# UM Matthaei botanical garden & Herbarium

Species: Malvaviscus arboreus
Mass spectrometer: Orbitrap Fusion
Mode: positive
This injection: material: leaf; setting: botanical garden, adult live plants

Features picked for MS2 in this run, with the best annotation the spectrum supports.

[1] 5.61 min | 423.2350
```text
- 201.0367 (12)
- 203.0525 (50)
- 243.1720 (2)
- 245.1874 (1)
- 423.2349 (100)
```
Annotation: Likely formula C21H36O7 ([M+Na]+, ion C21H36NaO7+).
Peaks:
- m/z 201.0367 C6H10NaO6+
- m/z 203.0525 C6H12NaO6+
- m/z 423.2349 C21H36NaO7+ precursor

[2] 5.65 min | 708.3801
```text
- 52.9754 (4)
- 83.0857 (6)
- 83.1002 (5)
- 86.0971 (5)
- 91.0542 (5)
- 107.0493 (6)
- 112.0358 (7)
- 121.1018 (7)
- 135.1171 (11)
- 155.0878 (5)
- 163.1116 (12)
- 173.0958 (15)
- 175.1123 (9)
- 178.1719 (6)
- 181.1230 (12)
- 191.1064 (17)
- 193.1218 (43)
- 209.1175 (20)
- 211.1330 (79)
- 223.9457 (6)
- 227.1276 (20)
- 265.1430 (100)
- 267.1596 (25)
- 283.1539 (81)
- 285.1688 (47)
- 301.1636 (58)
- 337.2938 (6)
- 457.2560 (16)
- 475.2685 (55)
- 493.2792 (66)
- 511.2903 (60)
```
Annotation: Likely formula C33H54O15 ([M+NH4]+, ion C33H58NO15+).
Peaks:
- m/z 83.0857 C6H11+
- m/z 91.0542 C7H7+
- m/z 107.0493 C7H7O+
- m/z 121.1018 C9H13+
- m/z 135.1171 C10H15+
- m/z 163.1116 C11H15O+
- m/z 173.0958 C12H13O+
- m/z 175.1123 C12H15O+
- m/z 181.1230 C11H17O2+
- m/z 191.1064 C12H15O2+
- m/z 193.1218 C12H17O2+
- m/z 209.1175 C12H17O3+
- m/z 211.1330 C12H19O3+
- m/z 227.1276 C12H19O4+
- m/z 265.1430 C15H21O4+
- m/z 267.1596 C15H23O4+
- m/z 283.1539 C15H23O5+
- m/z 285.1688 C15H25O5+
- m/z 301.1636 C15H25O6+
- m/z 511.2903 C27H43O9+

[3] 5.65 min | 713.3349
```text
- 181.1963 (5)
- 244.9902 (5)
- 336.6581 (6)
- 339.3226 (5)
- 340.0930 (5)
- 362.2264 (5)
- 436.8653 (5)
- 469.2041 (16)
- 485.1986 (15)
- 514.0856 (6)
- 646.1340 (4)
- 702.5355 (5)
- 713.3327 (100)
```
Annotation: Likely formula C33H54O15 ([M+Na]+, ion C33H54NaO15+). Another ion of the same compound would help confirm this.
Peaks:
- m/z 244.9902 C6H6NaO9+
- m/z 469.2041 C21H34NaO10+
- m/z 485.1986 C21H34NaO11+
- m/z 713.3327 C33H54NaO15+ precursor

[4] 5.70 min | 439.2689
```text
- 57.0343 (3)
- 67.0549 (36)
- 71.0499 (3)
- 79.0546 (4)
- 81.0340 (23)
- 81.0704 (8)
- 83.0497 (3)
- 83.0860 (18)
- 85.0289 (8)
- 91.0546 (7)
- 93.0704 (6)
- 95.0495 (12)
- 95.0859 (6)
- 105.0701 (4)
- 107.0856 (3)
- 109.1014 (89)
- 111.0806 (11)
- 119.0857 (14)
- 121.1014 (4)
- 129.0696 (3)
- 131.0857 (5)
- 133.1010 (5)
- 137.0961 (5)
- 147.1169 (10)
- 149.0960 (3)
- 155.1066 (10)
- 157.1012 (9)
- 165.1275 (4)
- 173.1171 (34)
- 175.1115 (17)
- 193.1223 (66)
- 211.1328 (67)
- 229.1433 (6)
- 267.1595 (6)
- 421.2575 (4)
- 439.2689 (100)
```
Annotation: Composition C24H39O7+; not identified further.
Peaks:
- m/z 67.0549 C5H7+
- m/z 79.0546 C6H7+
- m/z 81.0340 C5H5O+
- m/z 81.0704 C6H9+
- m/z 83.0860 C6H11+
- m/z 85.0289 C4H5O2+
- m/z 91.0546 C7H7+
- m/z 93.0704 C7H9+
- m/z 95.0495 C6H7O+
- m/z 95.0859 C7H11+
- m/z 105.0701 C8H9+
- m/z 109.1014 C8H13+
- m/z 111.0806 C7H11O+
- m/z 119.0857 C9H11+
- m/z 121.1014 C9H13+
- m/z 131.0857 C10H11+
- m/z 133.1010 C10H13+
- m/z 137.0961 C9H13O+
- m/z 147.1169 C11H15+
- m/z 155.1066 C9H15O2+
- m/z 157.1012 C12H13+
- m/z 165.1275 C11H17O+
- m/z 173.1171 C9H17O3+
- m/z 175.1115 C12H15O+
- m/z 193.1223 C12H17O2+
- m/z 211.1328 C12H19O3+
- m/z 229.1433 C12H21O4+
- m/z 267.1595 C15H23O4+
- m/z 421.2575 C24H37O6+ (H2O lost)
- m/z 439.2689 C24H39O7+ precursor

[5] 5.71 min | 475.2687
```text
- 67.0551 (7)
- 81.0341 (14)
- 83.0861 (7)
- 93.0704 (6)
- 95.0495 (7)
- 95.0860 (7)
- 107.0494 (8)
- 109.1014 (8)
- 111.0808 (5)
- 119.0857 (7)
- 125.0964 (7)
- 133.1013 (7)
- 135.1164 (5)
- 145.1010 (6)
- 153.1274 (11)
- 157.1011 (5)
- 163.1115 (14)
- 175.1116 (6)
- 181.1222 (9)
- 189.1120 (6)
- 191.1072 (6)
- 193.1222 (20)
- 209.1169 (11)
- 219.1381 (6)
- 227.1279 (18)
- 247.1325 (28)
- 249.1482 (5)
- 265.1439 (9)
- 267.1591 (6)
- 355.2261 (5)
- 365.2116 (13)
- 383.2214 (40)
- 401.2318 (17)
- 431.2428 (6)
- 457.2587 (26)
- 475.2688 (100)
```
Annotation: Composition C27H39O7+; not identified further. Co-elutes with 2, which gives this ion as a fragment: possibly formed in the source.
Peaks:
- m/z 67.0551 C5H7+
- m/z 81.0341 C5H5O+
- m/z 83.0861 C6H11+
- m/z 93.0704 C7H9+
- m/z 95.0495 C6H7O+
- m/z 95.0860 C7H11+
- m/z 107.0494 C7H7O+
- m/z 109.1014 C8H13+
- m/z 111.0808 C7H11O+
- m/z 119.0857 C9H11+
- m/z 125.0964 C8H13O+
- m/z 133.1013 C10H13+
- m/z 135.1164 C10H15+
- m/z 145.1010 C11H13+
- m/z 153.1274 C10H17O+
- m/z 157.1011 C12H13+
- m/z 163.1115 C11H15O+
- m/z 175.1116 C12H15O+
- m/z 181.1222 C11H17O2+
- m/z 189.1120 C9H17O4+
- m/z 191.1072 C12H15O2+
- m/z 193.1222 C12H17O2+
- m/z 209.1169 C12H17O3+
- m/z 219.1381 C14H19O2+
- m/z 227.1279 C12H19O4+
- m/z 247.1325 C15H19O3+
- m/z 249.1482 C15H21O3+
- m/z 265.1439 C15H21O4+
- m/z 267.1591 C15H23O4+
- m/z 355.2261 C23H31O3+
- m/z 365.2116 C24H29O3+
- m/z 383.2214 C24H31O4+ (C3H8O3 lost)
- m/z 401.2318 C24H33O5+ (C3H6O2 lost)
- m/z 431.2428 C25H35O6+ (C2H4O lost)
- m/z 457.2587 C27H37O6+ (H2O lost)
- m/z 475.2688 C27H39O7+ precursor

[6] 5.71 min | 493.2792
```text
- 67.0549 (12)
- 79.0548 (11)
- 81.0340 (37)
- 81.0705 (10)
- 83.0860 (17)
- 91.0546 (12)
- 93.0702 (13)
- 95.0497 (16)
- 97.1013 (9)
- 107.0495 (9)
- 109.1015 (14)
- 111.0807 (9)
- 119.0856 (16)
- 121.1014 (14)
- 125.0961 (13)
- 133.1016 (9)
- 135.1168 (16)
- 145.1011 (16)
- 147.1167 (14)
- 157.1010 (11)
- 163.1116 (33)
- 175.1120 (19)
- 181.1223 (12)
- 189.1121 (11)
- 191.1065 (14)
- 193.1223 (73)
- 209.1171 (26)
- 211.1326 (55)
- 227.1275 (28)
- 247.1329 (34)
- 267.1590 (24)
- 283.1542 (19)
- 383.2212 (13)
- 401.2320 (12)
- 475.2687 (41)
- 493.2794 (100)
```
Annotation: Tentative composition C27H41O8+. May be an in-source fragment of 2.
Peaks:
- m/z 67.0549 C5H7+
- m/z 79.0548 C6H7+
- m/z 81.0340 C5H5O+
- m/z 81.0705 C6H9+
- m/z 83.0860 C6H11+
- m/z 91.0546 C7H7+
- m/z 93.0702 C7H9+
- m/z 95.0497 C6H7O+
- m/z 97.1013 C7H13+
- m/z 107.0495 C7H7O+
- m/z 109.1015 C8H13+
- m/z 111.0807 C7H11O+
- m/z 119.0856 C9H11+
- m/z 121.1014 C9H13+
- m/z 125.0961 C8H13O+
- m/z 133.1016 C10H13+
- m/z 135.1168 C10H15+
- m/z 145.1011 C11H13+
- m/z 147.1167 C11H15+
- m/z 157.1010 C12H13+
- m/z 163.1116 C11H15O+
- m/z 175.1120 C12H15O+
- m/z 181.1223 C11H17O2+
- m/z 189.1121 C9H17O4+
- m/z 191.1065 C12H15O2+
- m/z 193.1223 C12H17O2+
- m/z 209.1171 C12H17O3+
- m/z 211.1326 C12H19O3+
- m/z 227.1275 C12H19O4+
- m/z 247.1329 C15H19O3+
- m/z 267.1590 C15H23O4+
- m/z 283.1542 C15H23O5+
- m/z 383.2212 C24H31O4+
- m/z 401.2320 C24H33O5+ (C3H8O3 lost)
- m/z 475.2687 C27H39O7+ (H2O lost)
- m/z 493.2794 C27H41O8+ precursor

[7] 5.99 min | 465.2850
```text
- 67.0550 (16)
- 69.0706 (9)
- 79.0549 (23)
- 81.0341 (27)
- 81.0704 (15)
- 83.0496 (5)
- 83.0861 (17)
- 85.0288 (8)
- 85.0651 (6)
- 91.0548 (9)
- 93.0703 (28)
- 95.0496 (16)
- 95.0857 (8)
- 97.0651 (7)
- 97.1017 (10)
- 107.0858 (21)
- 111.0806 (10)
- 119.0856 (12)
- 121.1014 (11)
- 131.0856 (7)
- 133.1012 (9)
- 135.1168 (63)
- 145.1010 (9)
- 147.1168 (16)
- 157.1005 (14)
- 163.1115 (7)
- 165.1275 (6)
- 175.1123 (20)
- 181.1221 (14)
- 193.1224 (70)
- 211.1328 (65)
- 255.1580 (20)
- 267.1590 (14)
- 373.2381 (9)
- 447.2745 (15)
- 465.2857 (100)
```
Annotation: Tentative composition C26H41O7+.
Peaks:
- m/z 67.0550 C5H7+
- m/z 69.0706 C5H9+
- m/z 79.0549 C6H7+
- m/z 81.0341 C5H5O+
- m/z 81.0704 C6H9+
- m/z 83.0496 C5H7O+
- m/z 83.0861 C6H11+
- m/z 85.0288 C4H5O2+
- m/z 85.0651 C5H9O+
- m/z 91.0548 C7H7+
- m/z 93.0703 C7H9+
- m/z 95.0496 C6H7O+
- m/z 95.0857 C7H11+
- m/z 97.0651 C6H9O+
- m/z 97.1017 C7H13+
- m/z 107.0858 C8H11+
- m/z 111.0806 C7H11O+
- m/z 119.0856 C9H11+
- m/z 121.1014 C9H13+
- m/z 131.0856 C10H11+
- m/z 133.1012 C10H13+
- m/z 135.1168 C10H15+
- m/z 145.1010 C11H13+
- m/z 147.1168 C11H15+
- m/z 157.1005 C12H13+
- m/z 163.1115 C11H15O+
- m/z 165.1275 C11H17O+
- m/z 175.1123 C12H15O+
- m/z 181.1221 C11H17O2+
- m/z 193.1224 C12H17O2+
- m/z 211.1328 C12H19O3+
- m/z 255.1580 C14H23O4+
- m/z 267.1590 C15H23O4+
- m/z 373.2381 C23H33O4+ (C3H8O3 lost)
- m/z 447.2745 C26H39O6+ (H2O lost)
- m/z 465.2857 C26H41O7+ precursor

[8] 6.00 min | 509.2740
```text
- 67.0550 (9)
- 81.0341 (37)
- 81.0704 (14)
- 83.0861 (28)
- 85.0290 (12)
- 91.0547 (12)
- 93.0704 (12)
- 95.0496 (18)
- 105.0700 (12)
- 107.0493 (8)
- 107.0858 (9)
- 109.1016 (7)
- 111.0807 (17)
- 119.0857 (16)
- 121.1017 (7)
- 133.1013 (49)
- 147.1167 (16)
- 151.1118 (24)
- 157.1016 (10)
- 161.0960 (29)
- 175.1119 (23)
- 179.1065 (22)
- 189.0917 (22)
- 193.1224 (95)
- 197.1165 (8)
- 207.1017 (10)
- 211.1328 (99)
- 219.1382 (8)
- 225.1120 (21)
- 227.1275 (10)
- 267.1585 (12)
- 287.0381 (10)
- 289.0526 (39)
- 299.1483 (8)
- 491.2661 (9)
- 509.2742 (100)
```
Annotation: Tentative composition C27H41O9+.
Peaks:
- m/z 67.0550 C5H7+
- m/z 81.0341 C5H5O+
- m/z 81.0704 C6H9+
- m/z 83.0861 C6H11+
- m/z 85.0290 C4H5O2+
- m/z 91.0547 C7H7+
- m/z 93.0704 C7H9+
- m/z 95.0496 C6H7O+
- m/z 105.0700 C8H9+
- m/z 107.0493 C7H7O+
- m/z 107.0858 C8H11+
- m/z 109.1016 C8H13+
- m/z 111.0807 C7H11O+
- m/z 119.0857 C9H11+
- m/z 121.1017 C9H13+
- m/z 133.1013 C10H13+
- m/z 147.1167 C11H15+
- m/z 151.1118 C10H15O+
- m/z 157.1016 C12H13+
- m/z 161.0960 C11H13O+
- m/z 175.1119 C12H15O+
- m/z 179.1065 C11H15O2+
- m/z 189.0917 C12H13O2+
- m/z 193.1224 C12H17O2+
- m/z 197.1165 C11H17O3+
- m/z 207.1017 C12H15O3+
- m/z 211.1328 C12H19O3+
- m/z 219.1382 C14H19O2+
- m/z 225.1120 C12H17O4+
- m/z 227.1275 C12H19O4+
- m/z 267.1585 C15H23O4+
- m/z 299.1483 C15H23O6+
- m/z 491.2661 C27H39O8+ (H2O lost)
- m/z 509.2742 C27H41O9+ precursor

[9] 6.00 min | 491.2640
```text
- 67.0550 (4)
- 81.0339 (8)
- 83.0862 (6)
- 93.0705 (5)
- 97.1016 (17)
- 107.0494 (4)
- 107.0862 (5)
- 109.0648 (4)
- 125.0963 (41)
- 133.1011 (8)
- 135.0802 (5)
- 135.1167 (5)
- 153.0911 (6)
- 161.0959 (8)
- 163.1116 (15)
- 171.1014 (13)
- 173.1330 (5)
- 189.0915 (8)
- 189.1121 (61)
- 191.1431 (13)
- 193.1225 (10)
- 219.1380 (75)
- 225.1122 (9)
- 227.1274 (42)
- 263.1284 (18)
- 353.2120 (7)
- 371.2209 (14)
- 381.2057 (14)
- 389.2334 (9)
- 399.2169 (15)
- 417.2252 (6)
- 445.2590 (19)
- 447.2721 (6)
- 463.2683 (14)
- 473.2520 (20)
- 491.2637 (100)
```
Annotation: Tentative composition C27H39O8+.
Peaks:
- m/z 67.0550 C5H7+
- m/z 81.0339 C5H5O+
- m/z 83.0862 C6H11+
- m/z 93.0705 C7H9+
- m/z 97.1016 C7H13+
- m/z 107.0494 C7H7O+
- m/z 107.0862 C8H11+
- m/z 109.0648 C7H9O+
- m/z 125.0963 C8H13O+
- m/z 133.1011 C10H13+
- m/z 135.0802 C9H11O+
- m/z 135.1167 C10H15+
- m/z 153.0911 C9H13O2+
- m/z 161.0959 C11H13O+
- m/z 163.1116 C11H15O+
- m/z 171.1014 C9H15O3+
- m/z 173.1330 C13H17+
- m/z 189.0915 C12H13O2+
- m/z 189.1121 C9H17O4+
- m/z 191.1431 C13H19O+
- m/z 193.1225 C12H17O2+
- m/z 219.1380 C14H19O2+
- m/z 225.1122 C12H17O4+
- m/z 227.1274 C12H19O4+
- m/z 263.1284 C15H19O4+
- m/z 353.2120 C23H29O3+
- m/z 371.2209 C23H31O4+
- m/z 381.2057 C24H29O4+
- m/z 389.2334 C23H33O5+
- m/z 399.2169 C24H31O5+ (C3H8O3 lost)
- m/z 445.2590 C26H37O6+ (CH2O2 lost)
- m/z 463.2683 C26H39O7+ (CO lost)
- m/z 473.2520 C27H37O7+ (H2O lost)
- m/z 491.2637 C27H39O8+ precursor

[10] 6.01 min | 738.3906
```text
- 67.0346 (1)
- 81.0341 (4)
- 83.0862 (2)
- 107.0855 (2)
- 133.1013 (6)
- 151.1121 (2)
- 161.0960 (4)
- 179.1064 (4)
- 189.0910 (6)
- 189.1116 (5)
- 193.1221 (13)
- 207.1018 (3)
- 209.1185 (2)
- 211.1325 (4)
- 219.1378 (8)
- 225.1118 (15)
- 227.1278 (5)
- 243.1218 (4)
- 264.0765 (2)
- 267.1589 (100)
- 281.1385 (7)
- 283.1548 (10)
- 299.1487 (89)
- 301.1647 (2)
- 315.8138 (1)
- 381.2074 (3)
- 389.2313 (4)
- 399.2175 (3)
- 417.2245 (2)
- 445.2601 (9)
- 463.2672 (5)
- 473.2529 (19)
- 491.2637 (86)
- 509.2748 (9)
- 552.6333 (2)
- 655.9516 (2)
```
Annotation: Unknown.

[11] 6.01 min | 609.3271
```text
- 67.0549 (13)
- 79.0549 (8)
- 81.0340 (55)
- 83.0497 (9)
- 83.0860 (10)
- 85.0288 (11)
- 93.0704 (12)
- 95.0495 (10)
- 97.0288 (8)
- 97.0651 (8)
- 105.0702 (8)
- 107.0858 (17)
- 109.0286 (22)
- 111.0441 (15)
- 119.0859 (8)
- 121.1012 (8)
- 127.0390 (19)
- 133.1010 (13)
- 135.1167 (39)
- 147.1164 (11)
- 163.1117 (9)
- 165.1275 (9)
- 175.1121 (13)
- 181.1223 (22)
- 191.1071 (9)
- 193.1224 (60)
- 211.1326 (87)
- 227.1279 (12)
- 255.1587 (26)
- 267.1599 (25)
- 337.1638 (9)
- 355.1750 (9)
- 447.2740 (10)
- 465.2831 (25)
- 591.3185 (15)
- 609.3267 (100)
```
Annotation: Composition C32H49O11+; not identified further.
Peaks:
- m/z 67.0549 C5H7+
- m/z 79.0549 C6H7+
- m/z 81.0340 C5H5O+
- m/z 83.0497 C5H7O+
- m/z 83.0860 C6H11+
- m/z 85.0288 C4H5O2+
- m/z 93.0704 C7H9+
- m/z 95.0495 C6H7O+
- m/z 97.0288 C5H5O2+
- m/z 97.0651 C6H9O+
- m/z 105.0702 C8H9+
- m/z 107.0858 C8H11+
- m/z 109.0286 C6H5O2+
- m/z 111.0441 C6H7O2+
- m/z 119.0859 C9H11+
- m/z 121.1012 C9H13+
- m/z 127.0390 C6H7O3+
- m/z 133.1010 C10H13+
- m/z 135.1167 C10H15+
- m/z 147.1164 C11H15+
- m/z 163.1117 C11H15O+
- m/z 165.1275 C11H17O+
- m/z 175.1121 C12H15O+
- m/z 181.1223 C11H17O2+
- m/z 191.1071 C12H15O2+
- m/z 193.1224 C12H17O2+
- m/z 211.1326 C12H19O3+
- m/z 227.1279 C12H19O4+
- m/z 255.1587 C14H23O4+
- m/z 267.1599 C15H23O4+
- m/z 337.1638 C18H25O6+
- m/z 355.1750 C18H27O7+
- m/z 447.2740 C26H39O6+
- m/z 465.2831 C26H41O7+
- m/z 591.3185 C32H47O10+ (H2O lost)
- m/z 609.3267 C32H49O11+ precursor

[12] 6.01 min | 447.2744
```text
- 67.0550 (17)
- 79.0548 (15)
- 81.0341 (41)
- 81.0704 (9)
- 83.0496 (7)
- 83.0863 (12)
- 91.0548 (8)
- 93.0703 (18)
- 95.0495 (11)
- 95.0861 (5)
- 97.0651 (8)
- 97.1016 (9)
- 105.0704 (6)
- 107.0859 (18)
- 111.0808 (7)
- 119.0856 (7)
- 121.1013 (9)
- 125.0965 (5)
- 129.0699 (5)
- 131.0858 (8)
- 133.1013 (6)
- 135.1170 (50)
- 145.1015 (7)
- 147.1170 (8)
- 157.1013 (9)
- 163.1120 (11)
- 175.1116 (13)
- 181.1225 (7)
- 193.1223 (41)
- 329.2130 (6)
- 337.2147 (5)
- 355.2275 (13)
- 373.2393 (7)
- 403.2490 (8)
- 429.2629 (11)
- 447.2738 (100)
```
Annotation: Composition C26H39O6+; not identified further. Co-elutes with 7, which gives this ion as a fragment: possibly formed in the source.
Peaks:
- m/z 67.0550 C5H7+
- m/z 79.0548 C6H7+
- m/z 81.0341 C5H5O+
- m/z 81.0704 C6H9+
- m/z 83.0496 C5H7O+
- m/z 83.0863 C6H11+
- m/z 91.0548 C7H7+
- m/z 93.0703 C7H9+
- m/z 95.0495 C6H7O+
- m/z 95.0861 C7H11+
- m/z 97.0651 C6H9O+
- m/z 97.1016 C7H13+
- m/z 105.0704 C8H9+
- m/z 107.0859 C8H11+
- m/z 111.0808 C7H11O+
- m/z 119.0856 C9H11+
- m/z 121.1013 C9H13+
- m/z 125.0965 C8H13O+
- m/z 129.0699 C10H9+
- m/z 131.0858 C10H11+
- m/z 133.1013 C10H13+
- m/z 135.1170 C10H15+
- m/z 145.1015 C11H13+
- m/z 147.1170 C11H15+
- m/z 157.1013 C12H13+
- m/z 163.1120 C11H15O+
- m/z 175.1116 C12H15O+
- m/z 181.1225 C11H17O2+
- m/z 193.1223 C12H17O2+
- m/z 329.2130 C21H29O3+
- m/z 355.2275 C23H31O3+ (C3H8O3 lost)
- m/z 373.2393 C23H33O4+ (C3H6O2 lost)
- m/z 403.2490 C24H35O5+ (C2H4O lost)
- m/z 429.2629 C26H37O5+ (H2O lost)
- m/z 447.2738 C26H39O6+ precursor

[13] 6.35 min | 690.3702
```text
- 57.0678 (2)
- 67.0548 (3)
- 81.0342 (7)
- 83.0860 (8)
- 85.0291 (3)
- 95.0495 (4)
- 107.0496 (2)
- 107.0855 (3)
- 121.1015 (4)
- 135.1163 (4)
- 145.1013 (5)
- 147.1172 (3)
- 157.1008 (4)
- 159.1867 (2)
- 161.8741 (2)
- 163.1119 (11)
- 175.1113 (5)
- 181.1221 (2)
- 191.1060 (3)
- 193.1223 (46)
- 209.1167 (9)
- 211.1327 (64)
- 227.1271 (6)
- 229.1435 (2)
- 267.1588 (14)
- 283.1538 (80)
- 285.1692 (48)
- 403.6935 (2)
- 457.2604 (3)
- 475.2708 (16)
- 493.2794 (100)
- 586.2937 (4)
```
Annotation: Likely formula C33H52O14 ([M+NH4]+, ion C33H56NO14+).
Peaks:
- m/z 81.0342 C5H5O+
- m/z 83.0860 C6H11+
- m/z 145.1013 C11H13+
- m/z 163.1119 C11H15O+
- m/z 175.1113 C12H15O+
- m/z 193.1223 C12H17O2+
- m/z 209.1167 C12H17O3+
- m/z 211.1327 C12H19O3+
- m/z 227.1271 C12H19O4+
- m/z 267.1588 C15H23O4+
- m/z 283.1538 C15H23O5+
- m/z 285.1692 C15H25O5+
- m/z 493.2794 C27H41O8+

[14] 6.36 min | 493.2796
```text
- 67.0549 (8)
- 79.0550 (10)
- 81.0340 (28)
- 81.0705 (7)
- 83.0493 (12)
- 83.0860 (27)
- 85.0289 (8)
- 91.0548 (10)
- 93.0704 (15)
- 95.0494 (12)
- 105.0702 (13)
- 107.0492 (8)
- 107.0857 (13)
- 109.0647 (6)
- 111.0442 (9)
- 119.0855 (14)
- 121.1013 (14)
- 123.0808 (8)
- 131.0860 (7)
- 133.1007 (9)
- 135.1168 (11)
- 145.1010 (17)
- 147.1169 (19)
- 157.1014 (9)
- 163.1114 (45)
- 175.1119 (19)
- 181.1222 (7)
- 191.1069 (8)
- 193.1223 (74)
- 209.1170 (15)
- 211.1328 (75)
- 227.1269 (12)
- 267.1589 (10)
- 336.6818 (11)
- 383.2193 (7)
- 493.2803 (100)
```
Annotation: Tentative composition C27H41O8+. May be an in-source fragment of 13.
Peaks:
- m/z 67.0549 C5H7+
- m/z 79.0550 C6H7+
- m/z 81.0340 C5H5O+
- m/z 81.0705 C6H9+
- m/z 83.0493 C5H7O+
- m/z 83.0860 C6H11+
- m/z 85.0289 C4H5O2+
- m/z 91.0548 C7H7+
- m/z 93.0704 C7H9+
- m/z 95.0494 C6H7O+
- m/z 105.0702 C8H9+
- m/z 107.0492 C7H7O+
- m/z 107.0857 C8H11+
- m/z 109.0647 C7H9O+
- m/z 111.0442 C6H7O2+
- m/z 119.0855 C9H11+
- m/z 121.1013 C9H13+
- m/z 123.0808 C8H11O+
- m/z 131.0860 C10H11+
- m/z 133.1007 C10H13+
- m/z 135.1168 C10H15+
- m/z 145.1010 C11H13+
- m/z 147.1169 C11H15+
- m/z 157.1014 C12H13+
- m/z 163.1114 C11H15O+
- m/z 175.1119 C12H15O+
- m/z 181.1222 C11H17O2+
- m/z 191.1069 C12H15O2+
- m/z 193.1223 C12H17O2+
- m/z 209.1170 C12H17O3+
- m/z 211.1328 C12H19O3+
- m/z 227.1269 C12H19O4+
- m/z 267.1589 C15H23O4+
- m/z 493.2803 C27H41O8+ precursor

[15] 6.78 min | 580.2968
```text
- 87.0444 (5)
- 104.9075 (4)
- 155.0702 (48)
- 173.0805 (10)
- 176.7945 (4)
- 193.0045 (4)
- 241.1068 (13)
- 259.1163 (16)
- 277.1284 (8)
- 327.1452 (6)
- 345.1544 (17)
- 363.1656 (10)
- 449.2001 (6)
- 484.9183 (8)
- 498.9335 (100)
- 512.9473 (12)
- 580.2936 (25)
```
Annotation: Unassigned.

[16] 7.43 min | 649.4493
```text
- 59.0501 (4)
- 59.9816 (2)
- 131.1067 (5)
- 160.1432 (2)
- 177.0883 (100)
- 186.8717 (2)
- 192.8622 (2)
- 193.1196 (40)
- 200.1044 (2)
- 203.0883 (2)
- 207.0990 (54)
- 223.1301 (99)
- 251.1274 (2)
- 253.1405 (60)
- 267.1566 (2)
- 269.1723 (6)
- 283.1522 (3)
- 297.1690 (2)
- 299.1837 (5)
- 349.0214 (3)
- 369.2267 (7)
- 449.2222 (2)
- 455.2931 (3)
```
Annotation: Unknown.

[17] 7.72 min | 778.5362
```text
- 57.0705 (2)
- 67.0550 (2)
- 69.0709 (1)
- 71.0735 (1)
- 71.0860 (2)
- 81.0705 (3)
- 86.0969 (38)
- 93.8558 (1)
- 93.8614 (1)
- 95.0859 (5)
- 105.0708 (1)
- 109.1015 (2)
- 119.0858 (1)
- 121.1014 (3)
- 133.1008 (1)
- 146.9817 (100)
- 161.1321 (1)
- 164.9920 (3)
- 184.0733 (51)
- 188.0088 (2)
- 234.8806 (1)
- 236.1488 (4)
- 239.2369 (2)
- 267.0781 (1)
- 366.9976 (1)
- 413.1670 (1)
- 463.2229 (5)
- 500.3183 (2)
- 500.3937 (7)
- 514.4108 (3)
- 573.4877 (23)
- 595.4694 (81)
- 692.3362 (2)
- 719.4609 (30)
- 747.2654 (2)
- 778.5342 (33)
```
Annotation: Likely formula C42H78NO8P ([M+Na]+, ion C42H78NNaO8P+). Class: Glycerophospholipids.
Peaks:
- m/z 86.0969 C5H12N+
- m/z 95.0859 C7H11+
- m/z 146.9817 C2H5NaO4P+
- m/z 463.2229 C23H37NaO6P+
- m/z 719.4609 C39H69NaO8P+ (C3H9N lost)
- m/z 778.5342 C42H78NNaO8P+ precursor
